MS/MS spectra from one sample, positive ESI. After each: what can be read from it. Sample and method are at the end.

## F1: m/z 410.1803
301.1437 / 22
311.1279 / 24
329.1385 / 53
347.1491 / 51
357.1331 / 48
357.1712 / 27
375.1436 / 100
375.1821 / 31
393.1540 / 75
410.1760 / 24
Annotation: C20H28NO8+; most likely C20H24O8 as [M+NH4]+. No structure assigned. It comes off at 4.9 min.
Fragment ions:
  301.1437 C18H21O4+
  311.1279 C19H19O4+
  329.1385 C19H21O5+
  347.1491 C19H23O6+
  357.1331 C20H21O6+
  375.1436 C20H23O7+

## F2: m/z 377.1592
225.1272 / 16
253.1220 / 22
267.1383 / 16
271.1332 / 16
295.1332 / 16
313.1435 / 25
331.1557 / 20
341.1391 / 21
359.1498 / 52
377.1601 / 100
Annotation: Composition C20H25O7+; not identified further. It comes off at 4.6 min.
Fragment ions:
  225.1272 C16H17O+
  253.1220 C17H17O2+
  267.1383 C18H19O2+
  271.1332 C17H19O3+
  295.1332 C19H19O3+
  313.1435 C19H21O4+
  331.1557 C19H23O5+
  341.1391 C20H21O5+
  359.1498 C20H23O6+
  377.1601 precursor

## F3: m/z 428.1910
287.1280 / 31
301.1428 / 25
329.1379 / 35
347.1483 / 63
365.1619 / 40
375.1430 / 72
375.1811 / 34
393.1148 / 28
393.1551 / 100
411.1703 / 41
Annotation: C20H30NO9+; most likely C20H26O9 as [M+NH4]+. No structure assigned. It comes off at 4.8 min.
Fragment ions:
  287.1280 C17H19O4+
  393.1551 C20H25O8+

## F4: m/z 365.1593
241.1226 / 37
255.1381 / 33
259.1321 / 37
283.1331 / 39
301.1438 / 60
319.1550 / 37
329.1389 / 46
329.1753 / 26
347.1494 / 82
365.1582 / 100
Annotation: Composition C19H25O7+; not identified further. It comes off at 5.0 min.
Fragment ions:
  241.1226 C16H17O2+
  255.1381 C17H19O2+
  283.1331 C18H19O3+
  301.1438 C18H21O4+
  319.1550 C18H23O5+
  329.1389 C19H21O5+
  347.1494 C19H23O6+
  365.1582 precursor

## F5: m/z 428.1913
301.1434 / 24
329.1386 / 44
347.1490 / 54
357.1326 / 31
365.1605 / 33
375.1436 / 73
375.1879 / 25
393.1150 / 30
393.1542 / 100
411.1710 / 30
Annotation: C20H30NO9+; most likely C20H26O9 as [M+NH4]+. No structure assigned. It comes off at 4.6 min.
Fragment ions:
  301.1434 C18H21O4+
  329.1386 C19H21O5+
  347.1490 C19H23O6+
  365.1605 C19H25O7+
  375.1436 C20H23O7+
  393.1542 C20H25O8+

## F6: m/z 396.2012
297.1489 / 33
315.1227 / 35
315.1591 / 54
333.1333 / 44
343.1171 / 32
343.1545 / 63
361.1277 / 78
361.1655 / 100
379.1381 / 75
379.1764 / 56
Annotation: C20H30NO7+; most likely C20H26O7 as [M+NH4]+. No structure assigned. It comes off at 5.0 min.
Fragment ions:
  297.1489 C19H21O3+
  315.1227 C18H19O5+
  315.1591 C19H23O4+
  333.1333 C18H21O6+
  343.1545 C20H23O5+
  361.1655 C20H25O6+
  379.1764 C20H27O7+

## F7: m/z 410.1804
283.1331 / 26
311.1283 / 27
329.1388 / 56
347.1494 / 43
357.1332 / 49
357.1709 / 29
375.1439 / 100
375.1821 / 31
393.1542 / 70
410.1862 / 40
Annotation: C20H28NO8+; most likely C20H24O8 as [M+NH4]+. No structure assigned. It comes off at 4.8 min.
Fragment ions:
  283.1331 C18H19O3+
  311.1283 C19H19O4+
  329.1388 C19H21O5+
  347.1494 C19H23O6+
  357.1332 C20H21O6+
  375.1439 C20H23O7+
  393.1542 C20H25O8+
  410.1862 precursor

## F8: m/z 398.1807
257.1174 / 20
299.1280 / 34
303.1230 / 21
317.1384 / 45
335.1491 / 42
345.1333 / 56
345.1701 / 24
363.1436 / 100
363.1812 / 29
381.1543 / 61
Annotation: C19H28NO8+; most likely C19H24O8 as [M+NH4]+. No structure assigned. It comes off at 4.6 min.
Fragment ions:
  257.1174 C16H17O3+
  299.1280 C18H19O4+
  303.1230 C17H19O5+
  317.1384 C18H21O5+
  335.1491 C18H23O6+
  345.1333 C19H21O6+
  363.1436 C19H23O7+
  381.1543 C19H25O8+

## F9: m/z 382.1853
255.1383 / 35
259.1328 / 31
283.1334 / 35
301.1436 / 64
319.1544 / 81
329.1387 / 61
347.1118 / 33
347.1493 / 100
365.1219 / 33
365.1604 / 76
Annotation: C19H28NO7+; most likely C19H24O7 as [M+NH4]+. No structure assigned. It comes off at 4.6 min.
Fragment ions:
  255.1383 C17H19O2+
  259.1328 C16H19O3+
  283.1334 C18H19O3+
  301.1436 C18H21O4+
  319.1544 C18H23O5+
  329.1387 C19H21O5+
  347.1493 C19H23O6+
  365.1604 C19H25O7+

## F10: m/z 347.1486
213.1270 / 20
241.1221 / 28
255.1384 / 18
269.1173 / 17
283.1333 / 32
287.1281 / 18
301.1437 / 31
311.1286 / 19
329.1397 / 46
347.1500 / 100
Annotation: Composition C19H23O6+; not identified further. It comes off at 4.9 min.
Fragment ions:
  213.1270 C15H17O+
  241.1221 C16H17O2+
  255.1384 C17H19O2+
  269.1173 C17H17O3+
  283.1333 C18H19O3+
  287.1281 C17H19O4+
  301.1437 C18H21O4+
  311.1286 C19H19O4+
  329.1397 C19H21O5+
  347.1500 precursor

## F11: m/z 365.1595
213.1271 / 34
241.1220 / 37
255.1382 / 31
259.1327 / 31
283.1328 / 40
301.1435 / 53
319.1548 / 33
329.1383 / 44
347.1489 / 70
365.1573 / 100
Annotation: Unassigned. It comes off at 4.9 min.

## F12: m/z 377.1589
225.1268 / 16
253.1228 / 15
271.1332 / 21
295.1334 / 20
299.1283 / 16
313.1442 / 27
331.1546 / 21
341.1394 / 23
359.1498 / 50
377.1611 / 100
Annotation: Composition C20H25O7+; not identified further. It comes off at 5.0 min.
Fragment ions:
  253.1228 C17H17O2+
  271.1332 C17H19O3+
  295.1334 C19H19O3+
  299.1283 C18H19O4+
  313.1442 C19H21O4+
  331.1546 C19H23O5+
  341.1394 C20H21O5+
  359.1498 C20H23O6+
  377.1611 precursor

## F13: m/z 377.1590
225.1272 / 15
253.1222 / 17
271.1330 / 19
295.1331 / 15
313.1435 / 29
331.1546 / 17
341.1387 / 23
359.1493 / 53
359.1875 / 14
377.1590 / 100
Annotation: Ion formula probably C20H25O7+. It comes off at 4.9 min.
Fragment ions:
  225.1272 C16H17O+
  253.1222 C17H17O2+
  271.1330 C17H19O3+
  295.1331 C19H19O3+
  313.1435 C19H21O4+
  331.1546 C19H23O5+
  341.1387 C20H21O5+
  359.1493 C20H23O6+
  377.1590 precursor

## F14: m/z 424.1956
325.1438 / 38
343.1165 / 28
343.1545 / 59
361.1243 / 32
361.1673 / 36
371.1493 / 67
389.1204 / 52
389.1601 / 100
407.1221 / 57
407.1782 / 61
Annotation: C21H30NO8+; most likely C21H26O8 as [M+NH4]+. No structure assigned. It comes off at 4.6 min.
Fragment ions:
  325.1438 C20H21O4+
  343.1545 C20H23O5+
  371.1493 C21H23O6+
  389.1601 C21H25O7+

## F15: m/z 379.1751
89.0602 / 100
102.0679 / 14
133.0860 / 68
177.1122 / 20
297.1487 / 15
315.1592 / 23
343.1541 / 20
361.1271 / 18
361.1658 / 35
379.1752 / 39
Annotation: Composition C20H27O7+; not identified further. It comes off at 5.0 min.
Fragment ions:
  89.0602 C4H9O2+
  177.1122 C8H17O4+
  297.1487 C19H21O3+
  315.1592 C19H23O4+
  343.1541 C20H23O5+
  361.1658 C20H25O6+
  379.1752 precursor

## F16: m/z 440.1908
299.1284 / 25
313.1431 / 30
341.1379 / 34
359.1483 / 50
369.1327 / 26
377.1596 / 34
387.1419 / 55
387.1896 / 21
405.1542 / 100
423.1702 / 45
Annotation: Composition C21H30NO9+; not identified further. It comes off at 4.6 min.
Fragment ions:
  299.1284 C18H19O4+
  377.1596 C20H25O7+
  387.1896 C18H29NO8+•
  405.1542 C21H25O8+

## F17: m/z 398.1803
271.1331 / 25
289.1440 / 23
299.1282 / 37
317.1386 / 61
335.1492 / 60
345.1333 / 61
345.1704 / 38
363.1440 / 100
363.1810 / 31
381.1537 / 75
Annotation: C19H28NO8+; most likely C19H24O8 as [M+NH4]+. No structure assigned. It comes off at 4.8 min.
Fragment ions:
  271.1331 C17H19O3+
  289.1440 C17H21O4+
  299.1282 C18H19O4+
  317.1386 C18H21O5+
  335.1492 C18H23O6+
  345.1333 C19H21O6+
  363.1440 C19H23O7+

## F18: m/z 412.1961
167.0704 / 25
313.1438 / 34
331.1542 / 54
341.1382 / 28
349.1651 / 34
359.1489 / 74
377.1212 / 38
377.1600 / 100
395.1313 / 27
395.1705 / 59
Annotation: C20H30NO8+; most likely C20H26O8 as [M+NH4]+. No structure assigned. It comes off at 5.1 min.
Fragment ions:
  167.0704 C9H11O3+
  313.1438 C19H21O4+
  331.1542 C19H23O5+
  341.1382 C20H21O5+
  349.1651 C19H25O6+
  359.1489 C20H23O6+
  377.1600 C20H25O7+
  395.1705 C20H27O8+

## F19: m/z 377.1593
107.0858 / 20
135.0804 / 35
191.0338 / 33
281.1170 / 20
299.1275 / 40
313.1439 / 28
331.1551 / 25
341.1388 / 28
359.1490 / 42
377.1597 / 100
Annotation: Composition C20H25O7+; not identified further. It comes off at 4.8 min.
Fragment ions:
  107.0858 C8H11+
  191.0338 C10H7O4+
  281.1170 C18H17O3+
  299.1275 C18H19O4+
  313.1439 C19H21O4+
  331.1551 C19H23O5+
  341.1388 C20H21O5+
  359.1490 C20H23O6+
  377.1597 precursor

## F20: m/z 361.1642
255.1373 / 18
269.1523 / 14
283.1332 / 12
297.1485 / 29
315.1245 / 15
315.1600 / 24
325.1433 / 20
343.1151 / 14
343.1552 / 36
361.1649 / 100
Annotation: Composition C20H25O6+; not identified further. It comes off at 5.0 min.
Fragment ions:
  283.1332 C18H19O3+
  297.1485 C19H21O3+
  315.1600 C19H23O4+
  325.1433 C20H21O4+
  343.1552 C20H23O5+
  361.1649 precursor

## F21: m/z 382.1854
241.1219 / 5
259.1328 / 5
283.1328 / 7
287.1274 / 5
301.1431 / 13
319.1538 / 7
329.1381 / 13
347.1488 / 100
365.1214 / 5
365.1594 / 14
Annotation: C19H28NO7+; most likely C19H24O7 as [M+NH4]+. No structure assigned. It comes off at 4.9 min.
Fragment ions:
  241.1219 C16H17O2+
  259.1328 C16H19O3+
  283.1328 C18H19O3+
  319.1538 C18H23O5+
  329.1381 C19H21O5+
  347.1488 C19H23O6+
  365.1594 C19H25O7+

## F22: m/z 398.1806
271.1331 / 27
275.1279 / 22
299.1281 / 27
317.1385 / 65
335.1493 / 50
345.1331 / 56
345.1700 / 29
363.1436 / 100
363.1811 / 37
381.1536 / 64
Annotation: C19H28NO8+; most likely C19H24O8 as [M+NH4]+. No structure assigned. It comes off at 4.9 min.
Fragment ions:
  271.1331 C17H19O3+
  275.1279 C16H19O4+
  299.1281 C18H19O4+
  317.1385 C18H21O5+
  335.1493 C18H23O6+
  345.1331 C19H21O6+
  363.1436 C19H23O7+

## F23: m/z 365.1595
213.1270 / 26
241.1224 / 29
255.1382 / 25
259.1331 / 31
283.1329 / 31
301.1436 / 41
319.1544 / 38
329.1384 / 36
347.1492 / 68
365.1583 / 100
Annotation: Composition C19H25O7+; not identified further. It comes off at 4.7 min.
Fragment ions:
  213.1270 C15H17O+
  241.1224 C16H17O2+
  255.1382 C17H19O2+
  259.1331 C16H19O3+
  283.1329 C18H19O3+
  301.1436 C18H21O4+
  319.1544 C18H23O5+
  329.1384 C19H21O5+
  347.1492 C19H23O6+
  365.1583 precursor

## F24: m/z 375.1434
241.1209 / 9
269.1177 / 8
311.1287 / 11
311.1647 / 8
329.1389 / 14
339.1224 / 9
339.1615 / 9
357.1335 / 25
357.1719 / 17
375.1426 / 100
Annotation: C20H23O7+; most likely C20H22O7 as [M+H]+. No structure assigned. It comes off at 4.9 min.
Fragment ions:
  269.1177 C17H17O3+
  311.1287 C19H19O4+
  329.1389 C19H21O5+
  339.1224 C20H19O5+
  357.1335 C20H21O6+
  375.1426 precursor

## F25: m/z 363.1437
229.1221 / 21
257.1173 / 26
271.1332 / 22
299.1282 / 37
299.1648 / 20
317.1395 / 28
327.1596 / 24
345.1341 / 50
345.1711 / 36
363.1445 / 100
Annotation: Composition C19H23O7+; not identified further. It comes off at 4.7 min.
Fragment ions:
  229.1221 C15H17O2+
  257.1173 C16H17O3+
  271.1332 C17H19O3+
  299.1282 C18H19O4+
  317.1395 C18H21O5+
  345.1341 C19H21O6+
  363.1445 precursor

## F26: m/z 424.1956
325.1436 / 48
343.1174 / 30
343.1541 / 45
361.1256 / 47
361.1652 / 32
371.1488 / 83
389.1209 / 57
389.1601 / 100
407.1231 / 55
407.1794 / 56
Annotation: C21H30NO8+; most likely C21H26O8 as [M+NH4]+. No structure assigned. It comes off at 4.5 min.
Fragment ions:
  325.1436 C20H21O4+
  343.1174 C19H19O6+
  343.1541 C20H23O5+
  361.1652 C20H25O6+
  371.1488 C21H23O6+
  389.1601 C21H25O7+

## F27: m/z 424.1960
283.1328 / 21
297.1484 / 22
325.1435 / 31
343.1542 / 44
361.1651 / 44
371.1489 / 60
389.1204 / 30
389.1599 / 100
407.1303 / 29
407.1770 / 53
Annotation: C21H30NO8+; most likely C21H26O8 as [M+NH4]+. No structure assigned. It comes off at 5.0 min.
Fragment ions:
  283.1328 C18H19O3+
  297.1484 C19H21O3+
  325.1435 C20H21O4+
  343.1542 C20H23O5+
  361.1651 C20H25O6+
  371.1489 C21H23O6+
  389.1599 C21H25O7+

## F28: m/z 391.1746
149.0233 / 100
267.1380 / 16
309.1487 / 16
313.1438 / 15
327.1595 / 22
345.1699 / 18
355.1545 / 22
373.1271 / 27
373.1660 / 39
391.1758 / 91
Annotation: C21H27O7+; most likely C21H26O7 as [M+H]+. No structure assigned. It comes off at 4.9 min.
Fragment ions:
  149.0233 C8H5O3+
  267.1380 C18H19O2+
  309.1487 C20H21O3+
  313.1438 C19H21O4+
  327.1595 C20H23O4+
  345.1699 C20H25O5+
  355.1545 C21H23O5+
  373.1660 C21H25O6+
  391.1758 precursor

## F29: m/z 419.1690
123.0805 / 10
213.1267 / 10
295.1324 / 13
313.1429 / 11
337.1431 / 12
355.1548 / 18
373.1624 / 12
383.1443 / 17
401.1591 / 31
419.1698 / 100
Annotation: Composition C22H27O8+; not identified further. It comes off at 4.8 min.
Fragment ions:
  123.0805 C8H11O+
  337.1431 C21H21O4+
  355.1548 C21H23O5+
  401.1591 C22H25O7+
  419.1698 precursor

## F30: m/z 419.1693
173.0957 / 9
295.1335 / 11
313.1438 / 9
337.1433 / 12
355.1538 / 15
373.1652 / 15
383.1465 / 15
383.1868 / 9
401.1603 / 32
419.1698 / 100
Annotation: C22H27O8+; most likely C22H26O8 as [M+H]+. No structure assigned. It comes off at 4.7 min.
Fragment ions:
  173.0957 C12H13O+
  295.1335 C19H19O3+
  313.1438 C19H21O4+
  337.1433 C21H21O4+
  355.1538 C21H23O5+
  373.1652 C21H25O6+
  401.1603 C22H25O7+
  419.1698 precursor

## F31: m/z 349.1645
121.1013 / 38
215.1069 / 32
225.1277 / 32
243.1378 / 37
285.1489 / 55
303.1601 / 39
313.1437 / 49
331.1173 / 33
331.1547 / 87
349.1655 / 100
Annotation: Composition C19H25O6+; not identified further. It comes off at 5.0 min.
Fragment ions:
  121.1013 C9H13+
  215.1069 C14H15O2+
  225.1277 C16H17O+
  243.1378 C16H19O2+
  285.1489 C18H21O3+
  303.1601 C18H23O4+
  313.1437 C19H21O4+
  331.1547 C19H23O5+
  349.1655 precursor

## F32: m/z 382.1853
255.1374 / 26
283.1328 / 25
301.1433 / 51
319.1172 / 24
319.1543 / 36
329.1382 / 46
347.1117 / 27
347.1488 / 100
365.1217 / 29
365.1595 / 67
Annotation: C19H28NO7+; most likely C19H24O7 as [M+NH4]+. No structure assigned. It comes off at 4.7 min.
Fragment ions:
  283.1328 C18H19O3+
  301.1433 C18H21O4+
  319.1543 C18H23O5+
  329.1382 C19H21O5+
  347.1488 C19H23O6+
  365.1595 C19H25O7+

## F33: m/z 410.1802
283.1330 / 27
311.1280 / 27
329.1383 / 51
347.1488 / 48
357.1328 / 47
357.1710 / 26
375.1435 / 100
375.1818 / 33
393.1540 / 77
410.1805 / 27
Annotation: C20H28NO8+; most likely C20H24O8 as [M+NH4]+. No structure assigned. It comes off at 5.0 min.
Fragment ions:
  283.1330 C18H19O3+
  311.1280 C19H19O4+
  329.1383 C19H21O5+
  347.1488 C19H23O6+
  375.1435 C20H23O7+
  393.1540 C20H25O8+
  410.1805 precursor

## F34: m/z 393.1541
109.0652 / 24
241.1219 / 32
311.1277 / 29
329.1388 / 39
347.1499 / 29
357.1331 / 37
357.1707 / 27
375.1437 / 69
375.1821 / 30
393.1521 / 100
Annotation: No confident match or formula. It comes off at 4.9 min.

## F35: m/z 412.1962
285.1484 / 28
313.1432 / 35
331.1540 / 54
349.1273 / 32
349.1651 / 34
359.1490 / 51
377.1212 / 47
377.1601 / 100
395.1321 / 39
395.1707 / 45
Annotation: C20H30NO8+; most likely C20H26O8 as [M+NH4]+. No structure assigned. It comes off at 4.9 min.
Fragment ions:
  285.1484 C18H21O3+
  313.1432 C19H21O4+
  331.1540 C19H23O5+
  349.1651 C19H25O6+
  359.1490 C20H23O6+
  377.1601 C20H25O7+
  395.1707 C20H27O8+

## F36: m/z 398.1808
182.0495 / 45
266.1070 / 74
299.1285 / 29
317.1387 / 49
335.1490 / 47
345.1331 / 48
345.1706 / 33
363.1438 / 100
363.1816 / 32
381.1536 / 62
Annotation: C19H28NO8+; most likely C19H24O8 as [M+NH4]+. No structure assigned. It comes off at 5.1 min.
Fragment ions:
  299.1285 C18H19O4+
  317.1387 C18H21O5+
  335.1490 C18H23O6+
  345.1331 C19H21O6+
  363.1438 C19H23O7+

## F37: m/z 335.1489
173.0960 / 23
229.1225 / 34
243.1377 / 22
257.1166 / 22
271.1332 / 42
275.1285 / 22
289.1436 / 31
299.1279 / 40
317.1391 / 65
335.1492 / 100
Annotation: Composition C18H23O6+; not identified further. It comes off at 4.9 min.
Fragment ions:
  173.0960 C12H13O+
  229.1225 C15H17O2+
  243.1377 C16H19O2+
  271.1332 C17H19O3+
  275.1285 C16H19O4+
  289.1436 C17H21O4+
  299.1279 C18H19O4+
  317.1391 C18H21O5+
  335.1492 precursor

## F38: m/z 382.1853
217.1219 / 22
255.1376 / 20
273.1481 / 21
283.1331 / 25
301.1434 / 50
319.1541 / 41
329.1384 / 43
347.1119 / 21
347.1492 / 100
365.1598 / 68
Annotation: C19H28NO7+; most likely C19H24O7 as [M+NH4]+. No structure assigned. It comes off at 5.0 min.
Fragment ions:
  217.1219 C14H17O2+
  255.1376 C17H19O2+
  283.1331 C18H19O3+
  301.1434 C18H21O4+
  319.1541 C18H23O5+
  329.1384 C19H21O5+
  347.1492 C19H23O6+
  365.1598 C19H25O7+

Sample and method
Source given for the study: environmental samples
MS platform: Q Exactive
Preparation in this study: Seawater solid-phase extraction on PPL cartridges, analysed by untargeted LC-MS/MS on a Q Exactive.
Extract: PPL solid-phase extraction
Material: coastal sea water DOM
Data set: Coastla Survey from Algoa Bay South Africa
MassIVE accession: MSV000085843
